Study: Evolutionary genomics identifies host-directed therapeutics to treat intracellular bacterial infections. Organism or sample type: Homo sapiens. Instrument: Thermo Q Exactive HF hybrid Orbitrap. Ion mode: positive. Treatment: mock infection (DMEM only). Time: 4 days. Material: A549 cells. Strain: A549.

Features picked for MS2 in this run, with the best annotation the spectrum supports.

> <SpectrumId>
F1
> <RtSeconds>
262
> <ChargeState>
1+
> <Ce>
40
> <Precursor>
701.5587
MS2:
#1 60.082,6% "C3H10N+"
#2 71.074,2%
#3 86.097,26% "C5H12N+"
#4 98.985,2%
#5 104.108,2%
#6 125.000,17% "C2H6O4P+"
#7 184.074,100% "C5H15NO4P+"
END
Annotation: sphingomyelin; SM 34:2;O2; C39H77N2O6P; [M+H]+.

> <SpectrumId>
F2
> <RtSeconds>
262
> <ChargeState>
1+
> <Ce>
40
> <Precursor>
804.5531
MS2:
#1 60.082,6% "C3H10N+"
#2 71.074,3%
#3 86.097,31% "C5H12N+"
#4 98.985,3%
#5 104.108,2%
#6 125.000,21% "C2H6O4P+"
#7 184.074,100% "C5H15NO4P+"
END
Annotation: PC 38:7, C46H78NO8P, [M+H]+; phosphatidylcholine by its class-specific fragments.

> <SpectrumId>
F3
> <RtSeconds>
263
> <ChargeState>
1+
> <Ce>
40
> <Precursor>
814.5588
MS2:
#1 67.055,17% "C5H7+"
#2 69.071,15% "C5H9+"
#3 79.055,13% "C6H7+"
#4 81.071,17% "C6H9+"
#5 86.097,29% "C5H12N+"
#6 95.086,14% "C7H11+"
#7 125.000,19% "C2H6O4P+"
#8 184.074,100% "C5H15NO4P+"
#9 339.290,55%
#10 361.274,36%
END
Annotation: Lipid PS 38:3 (C44H80NO10P, [M+H]+); chains and positions are not fixed.

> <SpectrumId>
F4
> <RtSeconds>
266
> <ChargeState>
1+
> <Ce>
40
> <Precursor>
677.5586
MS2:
#1 60.082,5% "C3H10N+"
#2 71.074,2%
#3 86.097,25% "C5H12N+"
#4 98.985,2%
#5 104.108,2%
#6 125.000,19% "C2H6O4P+"
#7 184.074,100% "C5H15NO4P+"
END
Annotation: Level 3: SM 32:0;O2 | C37H77N2O6P | [M+H]+.

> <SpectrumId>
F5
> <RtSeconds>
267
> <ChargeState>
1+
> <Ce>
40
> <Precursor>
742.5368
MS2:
#1 60.082,6% "C3H10N+"
#2 71.074,3%
#3 86.097,29% "C5H12N+"
#4 98.985,3%
#5 125.000,20% "C2H6O4P+"
#6 184.074,100% "C5H15NO4P+"
END
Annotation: The ion is C41H77NO8P+. Likely class: Glycerophospholipids.

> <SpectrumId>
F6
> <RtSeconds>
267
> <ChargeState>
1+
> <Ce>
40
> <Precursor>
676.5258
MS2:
#1 60.082,5% "C3H10N+"
#2 71.074,2%
#3 86.097,25% "C5H12N+"
#4 98.985,3%
#5 104.108,2%
#6 125.000,18% "C2H6O4P+"
#7 184.074,100% "C5H15NO4P+"
#8 676.527,2% "C37H75NO7P+ precursor"
END
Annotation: [M+H]+ of PC O-29:1, C37H74NO7P (rule-based lipid annotation). Sum composition; the individual chains are not resolved.

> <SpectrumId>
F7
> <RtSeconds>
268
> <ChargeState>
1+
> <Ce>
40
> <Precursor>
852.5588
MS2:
#1 67.055,19% "C5H7+"
#2 69.071,23% "C5H9+"
#3 81.071,21% "C6H9+"
#4 83.086,15% "C6H11+"
#5 93.071,10% "C7H9+"
#6 95.086,20% "C7H11+"
#7 97.102,11% "C7H13+"
#8 121.102,11% "C9H13+"
#9 184.074,13%
#10 575.504,100%
END
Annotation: Fragments are those of a phosphatidylinositol. Mass fits PI 34:2, C43H79O13P, as [M+NH4]+.

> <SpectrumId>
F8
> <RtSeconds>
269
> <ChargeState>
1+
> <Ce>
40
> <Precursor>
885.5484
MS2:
#1 67.055,38% "C5H7+"
#2 69.071,27% "C5H9+"
#3 79.055,25% "C6H7+"
#4 81.071,32% "C6H9+"
#5 91.055,35% "C7H7+"
#6 93.071,22% "C7H9+"
#7 95.086,31% "C7H11+"
#8 105.070,18% "C8H9+"
#9 339.290,56%
#10 625.520,100% "C34H74O7P+"
END
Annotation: Ion C47H82O13P+, likely [M+H]+ of C47H81O13P; structure open. Likely class: Glycerophospholipids.

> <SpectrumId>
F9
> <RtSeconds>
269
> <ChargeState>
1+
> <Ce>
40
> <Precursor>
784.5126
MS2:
#1 57.071,34% "C4H9+"
#2 67.055,33% "C5H7+"
#3 79.055,24% "C6H7+"
#4 81.071,30% "C6H9+"
#5 86.097,21%
#6 91.055,30% "C7H7+"
#7 95.086,28% "C7H11+"
#8 184.074,76%
#9 313.274,41%
#10 599.504,100%
END
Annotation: Lipid: PS 36:4 (C42H74NO10P, [M+H]+).

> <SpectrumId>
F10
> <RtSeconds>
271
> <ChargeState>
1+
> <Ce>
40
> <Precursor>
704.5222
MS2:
#1 60.082,6% "C3H10N+"
#2 71.074,3%
#3 86.097,28% "C5H12N+"
#4 98.985,3%
#5 125.000,18% "C2H6O4P+"
#6 184.074,100% "C5H15NO4P+"
#7 704.523,2% "C38H75NO8P+ precursor"
END
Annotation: PC 30:1, C38H74NO8P, [M+H]+; phosphatidylcholine by its class-specific fragments.

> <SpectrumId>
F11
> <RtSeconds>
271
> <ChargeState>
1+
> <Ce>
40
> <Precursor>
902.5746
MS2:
#1 67.055,23% "C5H7+"
#2 69.071,18% "C5H9+"
#3 79.055,17% "C6H7+"
#4 81.071,19% "C6H9+"
#5 91.055,22% "C7H7+"
#6 93.071,14% "C7H9+"
#7 95.086,18% "C7H11+"
#8 105.070,10% "C8H9+"
#9 339.290,27%
#10 625.520,100% "C34H74O7P+"
END
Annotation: PI 38:5, C47H81O13P, [M+NH4]+; phosphatidylinositol by its class-specific fragments.

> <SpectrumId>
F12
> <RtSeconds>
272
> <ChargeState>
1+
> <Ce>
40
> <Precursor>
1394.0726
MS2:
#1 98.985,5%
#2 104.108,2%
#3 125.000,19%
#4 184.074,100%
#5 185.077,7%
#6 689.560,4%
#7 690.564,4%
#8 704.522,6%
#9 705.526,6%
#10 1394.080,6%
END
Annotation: Unknown.
